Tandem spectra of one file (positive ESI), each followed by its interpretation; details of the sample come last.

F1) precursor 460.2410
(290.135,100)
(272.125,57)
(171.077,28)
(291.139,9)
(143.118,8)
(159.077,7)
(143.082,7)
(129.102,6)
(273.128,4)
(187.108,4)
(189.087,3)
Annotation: C19H34N5O8+; most likely C19H33N5O8 as [M+H]+. No structure assigned. (p = 0.93). Eluted at 85 s.
Fragment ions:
143.082 C6H11N2O2+
143.118 C7H15N2O+
159.077 C6H11N2O3+
171.077 C7H11N2O3+
272.125 C11H18N3O5+
290.135 C11H20N3O6+

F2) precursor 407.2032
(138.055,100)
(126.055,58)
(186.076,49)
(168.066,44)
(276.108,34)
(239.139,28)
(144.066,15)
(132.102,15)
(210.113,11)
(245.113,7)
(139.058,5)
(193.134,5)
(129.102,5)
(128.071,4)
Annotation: C17H31N2O9+; most likely C17H30N2O9 as [M+H]+. No structure assigned. (p = 0.94). Eluted at 67 s.
Fragment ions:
126.055 C6H8NO2+
132.102 C6H14NO2+
138.055 C7H8NO2+
144.066 C6H10NO3+
168.066 C8H10NO3+
186.076 C8H12NO4+
193.134 C11H17N2O+
210.113 C11H16NO3+
239.139 C12H19N2O3+
245.113 C10H17N2O5+
276.108 C11H18NO7+

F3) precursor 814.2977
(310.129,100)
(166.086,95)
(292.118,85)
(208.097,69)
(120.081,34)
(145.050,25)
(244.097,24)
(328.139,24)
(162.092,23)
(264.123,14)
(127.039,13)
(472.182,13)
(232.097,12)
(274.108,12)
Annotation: C33H52NO22+; most likely C33H51NO22 as [M+H]+. No structure assigned. (p = 0.97). Eluted at 53 s.
Fragment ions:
127.039 C6H7O3+
145.050 C6H9O4+
162.092 C10H12NO+
166.086 C9H12NO2+
208.097 C11H14NO3+
232.097 C13H14NO3+
244.097 C14H14NO3+
264.123 C14H18NO4+
274.108 C15H16NO4+
292.118 C15H18NO5+
310.129 C15H20NO6+
328.139 C15H22NO7+
472.182 C21H30NO11+

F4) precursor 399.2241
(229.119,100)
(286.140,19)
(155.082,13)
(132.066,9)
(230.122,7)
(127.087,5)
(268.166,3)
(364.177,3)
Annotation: C18H31N4O6+; most likely C18H30N4O6 as [M+H]+. No structure assigned. (p = 0.95). Eluted at 64 s.
Fragment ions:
127.087 C6H11N2O+
132.066 C5H10NO3+
155.082 C7H11N2O2+
229.119 C10H17N2O4+
286.140 C12H20N3O5+

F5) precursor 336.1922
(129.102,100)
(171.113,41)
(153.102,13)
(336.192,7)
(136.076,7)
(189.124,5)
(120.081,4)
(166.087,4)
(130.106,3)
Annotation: C17H26N3O4+; most likely C17H25N3O4 as [M+H]+. No structure assigned. (p = 1.00). Eluted at 107 s.
Possible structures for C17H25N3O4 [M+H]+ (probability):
0.22 CC(=O)NC(CCCCN)C(=O)NC(Cc1ccccc1)C(=O)O (in silico)
0.78 something else
Fragment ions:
136.076 C8H10NO+
153.102 C8H13N2O+
171.113 C8H15N2O2+
189.124 C8H17N2O3+
336.192 C17H26N3O4+ (precursor)

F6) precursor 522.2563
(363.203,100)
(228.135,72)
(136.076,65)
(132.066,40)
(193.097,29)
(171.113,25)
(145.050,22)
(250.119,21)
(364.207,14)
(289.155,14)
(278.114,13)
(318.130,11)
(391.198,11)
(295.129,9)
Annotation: C24H36N5O8+; most likely C24H35N5O8 as [M+H]+. No structure assigned. (p = 0.97). Eluted at 101 s.
Fragment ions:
132.066 C5H10NO3+
136.076 C8H10NO+
145.050 C6H9O4+
171.113 C8H15N2O2+
193.097 C10H13N2O2+
228.135 C10H18N3O3+
250.119 C12H16N3O3+
278.114 C13H16N3O4+
289.155 C16H21N2O3+
295.129 C14H19N2O5+
318.130 C12H20N3O7+
363.203 C18H27N4O4+
391.198 C19H27N4O5+

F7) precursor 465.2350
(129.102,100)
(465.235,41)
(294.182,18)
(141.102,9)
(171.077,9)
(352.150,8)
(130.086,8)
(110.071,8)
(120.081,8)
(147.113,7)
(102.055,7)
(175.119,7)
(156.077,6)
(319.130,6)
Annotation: C22H33N4O7+; most likely C22H32N4O7 as [M+H]+. No structure assigned. (p = 0.93). Eluted at 119 s.
Fragment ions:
102.055 C4H8NO2+
110.071 C5H8N3+
130.086 C6H12NO2+
141.102 C7H13N2O+
147.113 C6H15N2O2+
156.077 C6H10N3O2+
171.077 C7H11N2O3+
175.119 C6H15N4O2+
294.182 C15H24N3O3+
319.130 C16H19N2O5+
352.150 C16H22N3O6+
465.235 C22H33N4O7+ (precursor)

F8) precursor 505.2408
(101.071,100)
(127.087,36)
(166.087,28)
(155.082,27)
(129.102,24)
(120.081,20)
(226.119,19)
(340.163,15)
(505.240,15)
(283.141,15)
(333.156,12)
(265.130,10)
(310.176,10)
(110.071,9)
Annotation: C23H33N6O7+; most likely C23H32N6O7 as [M+H]+. No structure assigned. (p = 0.97). Eluted at 116 s.
Fragment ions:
101.071 C4H9N2O+
110.071 C5H8N3+
127.087 C6H11N2O+
155.082 C7H11N2O2+
166.087 C9H12NO2+
226.119 C10H16N3O3+
265.130 C12H17N4O3+
283.141 C12H19N4O4+
310.176 C15H24N3O4+
333.156 C16H21N4O4+
340.163 C14H22N5O5+
505.240 C23H33N6O7+ (precursor)

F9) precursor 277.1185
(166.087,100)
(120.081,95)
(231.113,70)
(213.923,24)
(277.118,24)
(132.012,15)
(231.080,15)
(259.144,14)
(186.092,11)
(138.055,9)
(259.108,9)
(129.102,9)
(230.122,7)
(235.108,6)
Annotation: Composition C14H17N2O4+; not identified further. (p = 1.00). Eluted at 73 s.
Fragment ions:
138.055 C7H8NO2+
166.087 C9H12NO2+
186.092 C12H12NO+ (C2H5NO3 lost)
231.113 C13H15N2O2+ (CH2O2 lost)
235.108 C12H15N2O3+ (C2H2O lost)
259.108 C14H15N2O3+ (H2O lost)
277.118 C14H17N2O4+ (precursor)

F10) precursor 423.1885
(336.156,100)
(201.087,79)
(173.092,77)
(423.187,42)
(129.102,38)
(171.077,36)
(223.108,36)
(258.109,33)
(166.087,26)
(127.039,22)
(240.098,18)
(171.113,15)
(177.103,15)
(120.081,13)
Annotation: C19H27N4O7+; most likely C19H26N4O7 as [M+H]+. No structure assigned. (p = 0.95). Eluted at 89 s.
Fragment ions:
127.039 C6H7O3+
166.087 C9H12NO2+
171.077 C7H11N2O3+
171.113 C8H15N2O2+
173.092 C7H13N2O3+
177.103 C10H13N2O+
201.087 C8H13N2O4+
223.108 C11H15N2O3+
240.098 C10H14N3O4+
258.109 C10H16N3O5+
336.156 C16H22N3O5+ (C3H5NO2 lost)
423.187 C19H27N4O7+ (precursor)

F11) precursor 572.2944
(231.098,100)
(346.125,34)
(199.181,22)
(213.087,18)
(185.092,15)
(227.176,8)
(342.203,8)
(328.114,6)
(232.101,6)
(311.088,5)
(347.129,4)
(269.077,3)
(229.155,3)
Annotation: C25H42N5O10+; most likely C25H41N5O10 as [M+H]+. No structure assigned. Class: Polypeptides. (p = 0.96). Eluted at 108 s.
Fragment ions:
185.092 C8H13N2O3+
199.181 C11H23N2O+
213.087 C9H13N2O4+
227.176 C12H23N2O2+
231.098 C9H15N2O5+
311.088 C13H15N2O7+
328.114 C13H18N3O7+
342.203 C16H28N3O5+
346.125 C13H20N3O8+

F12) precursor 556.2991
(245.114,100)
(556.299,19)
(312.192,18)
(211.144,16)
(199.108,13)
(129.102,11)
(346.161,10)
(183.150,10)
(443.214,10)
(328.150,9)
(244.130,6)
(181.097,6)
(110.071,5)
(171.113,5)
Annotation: C25H42N5O9+; most likely C25H41N5O9 as [M+H]+. No structure assigned. (p = 0.91). Eluted at 114 s.
Fragment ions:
110.071 C5H8N3+
171.113 C8H15N2O2+
181.097 C9H13N2O2+
183.150 C10H19N2O+
199.108 C9H15N2O3+
211.144 C11H19N2O2+
244.130 C10H18N3O4+
245.114 C10H17N2O5+
312.192 C15H26N3O4+
328.150 C14H22N3O6+
346.161 C14H24N3O7+
443.214 C19H31N4O8+
556.299 C25H42N5O9+ (precursor)

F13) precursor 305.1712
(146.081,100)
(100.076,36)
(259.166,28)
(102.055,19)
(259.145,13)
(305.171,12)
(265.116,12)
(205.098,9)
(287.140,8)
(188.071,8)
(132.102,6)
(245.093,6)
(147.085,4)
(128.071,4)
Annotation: C13H25N2O6+; most likely C13H24N2O6 as [M+H]+. No structure assigned. Class: Carboxylic acids and derivatives. (p = 0.96). Eluted at 112 s.
Fragment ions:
100.076 C5H10NO+
102.055 C4H8NO2+
128.071 C6H10NO2+
132.102 C6H14NO2+
146.081 C6H12NO3+
188.071 C11H10NO2+
205.098 C11H13N2O2+
259.166 C12H23N2O4+ (CH2O2 lost)
305.171 C13H25N2O6+ (precursor)

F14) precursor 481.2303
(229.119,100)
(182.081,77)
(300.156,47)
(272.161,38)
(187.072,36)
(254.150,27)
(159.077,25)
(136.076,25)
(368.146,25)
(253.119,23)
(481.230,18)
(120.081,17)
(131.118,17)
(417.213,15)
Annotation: C22H33N4O8+; most likely C22H32N4O8 as [M+H]+. No structure assigned. Class: Polypeptides. (p = 1.00). Eluted at 103 s.
Fragment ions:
131.118 C6H15N2O+
136.076 C8H10NO+
159.077 C6H11N2O3+
182.081 C9H12NO3+
187.072 C7H11N2O4+
229.119 C10H17N2O4+
253.119 C12H17N2O4+
254.150 C12H20N3O3+
272.161 C12H22N3O4+
300.156 C13H22N3O5+
368.146 C16H22N3O7+
417.213 C21H29N4O5+ (CH2O2 + H2O lost)
481.230 C22H33N4O8+ (precursor)

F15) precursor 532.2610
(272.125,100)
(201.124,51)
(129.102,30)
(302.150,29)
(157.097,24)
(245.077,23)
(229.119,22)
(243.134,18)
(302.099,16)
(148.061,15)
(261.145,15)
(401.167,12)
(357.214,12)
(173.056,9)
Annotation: C22H38N5O10+; most likely C22H37N5O10 as [M+H]+. No structure assigned. (p = 0.99). Eluted at 116 s.
Fragment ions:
148.061 C5H10NO4+
157.097 C7H13N2O2+
173.056 C6H9N2O4+
201.124 C9H17N2O3+
229.119 C10H17N2O4+
243.134 C11H19N2O4+
245.077 C9H13N2O6+
261.145 C11H21N2O5+
272.125 C11H18N3O5+
302.099 C11H16N3O7+
357.214 C16H29N4O5+
401.167 C16H25N4O8+

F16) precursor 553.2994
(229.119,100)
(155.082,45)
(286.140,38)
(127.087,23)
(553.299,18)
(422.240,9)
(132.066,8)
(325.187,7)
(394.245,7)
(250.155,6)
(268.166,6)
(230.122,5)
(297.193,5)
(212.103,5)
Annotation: C25H41N6O8+; most likely C25H40N6O8 as [M+H]+. No structure assigned. Class: Polypeptides. (p = 0.92). Eluted at 109 s.
Fragment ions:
127.087 C6H11N2O+
132.066 C5H10NO3+
155.082 C7H11N2O2+
212.103 C9H14N3O3+
229.119 C10H17N2O4+
250.155 C13H20N3O2+
268.166 C13H22N3O3+
286.140 C12H20N3O5+
297.193 C14H25N4O3+
325.187 C15H25N4O4+
394.245 C19H32N5O4+
422.240 C20H32N5O5+
553.299 C25H41N6O8+ (precursor)

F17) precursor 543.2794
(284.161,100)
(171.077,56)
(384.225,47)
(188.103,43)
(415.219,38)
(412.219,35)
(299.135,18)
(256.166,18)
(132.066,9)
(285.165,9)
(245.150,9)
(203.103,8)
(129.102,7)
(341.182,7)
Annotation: C23H39N6O9+; most likely C23H38N6O9 as [M+H]+. No structure assigned. (p = 0.98). Eluted at 100 s.
Fragment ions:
132.066 C5H10NO3+
171.077 C7H11N2O3+
188.103 C7H14N3O3+
203.103 C8H15N2O4+
245.150 C11H21N2O4+
256.166 C12H22N3O3+
284.161 C13H22N3O4+
299.135 C12H19N4O5+
341.182 C15H25N4O5+
384.225 C17H30N5O5+
412.219 C18H30N5O6+
415.219 C18H31N4O7+

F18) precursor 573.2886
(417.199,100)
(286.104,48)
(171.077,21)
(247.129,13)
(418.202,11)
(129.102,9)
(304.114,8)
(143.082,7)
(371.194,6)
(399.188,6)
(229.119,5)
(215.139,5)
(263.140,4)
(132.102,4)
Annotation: Composition C24H41N6O10+; not identified further. Another ion of the same compound would help confirm this. (p = 0.96). Eluted at 127 s.
Fragment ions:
132.102 C6H14NO2+
143.082 C6H11N2O2+
171.077 C7H11N2O3+
215.139 C10H19N2O3+
229.119 C10H17N2O4+
247.129 C10H19N2O5+
263.140 C14H19N2O3+
286.104 C11H16N3O6+
304.114 C11H18N3O7+
371.194 C16H27N4O6+
399.188 C17H27N4O7+
417.199 C17H29N4O8+

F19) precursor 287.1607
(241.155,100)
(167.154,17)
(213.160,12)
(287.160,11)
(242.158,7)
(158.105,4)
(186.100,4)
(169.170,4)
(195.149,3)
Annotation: C13H23N2O5+; most likely C13H22N2O5 as [M+H]+. No structure assigned. (p = 0.86). Eluted at 113 s.
Fragment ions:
167.154 C10H19N2+
213.160 C11H21N2O2+ (C2H2O3 lost)
241.155 C12H21N2O3+ (CH2O2 lost)
287.160 C13H23N2O5+ (precursor)

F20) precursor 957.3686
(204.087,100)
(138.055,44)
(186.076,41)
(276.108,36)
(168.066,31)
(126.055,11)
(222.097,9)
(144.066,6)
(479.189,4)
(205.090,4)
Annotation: Composition C38H61N4O24+; not identified further. (p = 0.90). Eluted at 63 s.
Possible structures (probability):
0.27 CC(=O)NC1C(OC2C(CO)OC(OC3C(CO)OC(OC4C5COC(O5)C(NC(C)=O)C4OC(C)C(=O)O)C(NC(C)=O)C3O)C(NC(C)=O)C2OC(C)C(=O)O)OC(CO)C(O)C1O as [M+H]+
0.11 opyranose, CC(=O)NC1C(OC2C(CO)OC(OC3C(CO)OC(OC4C(CO)OC(O)C(NC(C)=O)C4OC(C)C(=O)O)C(NC(C)=O)C3O)C(NC(C)=O)C2OC(C)C(=O)O)OC(CO)C(O)C1O as [M+H-H2O]+
0.08 CC(=O)NC1C(O)OC(CO)C(OC2OC(CO)C(OC3OC(CO)C(OC4OC(CO)C(O)C(OC(C)C(=O)O)C4NC(C)=O)C(O)C3NC(C)=O)C(OC(C)C(=O)O)C2NC(C)=O)C1O as [M+H-H2O]+
0.54 something else
Fragment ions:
126.055 C6H8NO2+
138.055 C7H8NO2+
144.066 C6H10NO3+
168.066 C8H10NO3+
186.076 C8H12NO4+
204.087 C8H14NO5+
222.097 C8H16NO6+
276.108 C11H18NO7+

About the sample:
Organism or sample type: Bacillus sp. BK100
MS platform: Q Exactive
Study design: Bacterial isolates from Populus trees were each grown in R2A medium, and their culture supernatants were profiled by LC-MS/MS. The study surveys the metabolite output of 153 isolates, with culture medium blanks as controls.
Material: culture supernatant
Medium: R2A
Extract: methanol-water (1:1)
Method: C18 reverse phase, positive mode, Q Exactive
Strain: Bacillus sp. BK100
Data set: Populus trees 153 microbial isolates
Tags: Populus tree, Plant-microbiome
Repository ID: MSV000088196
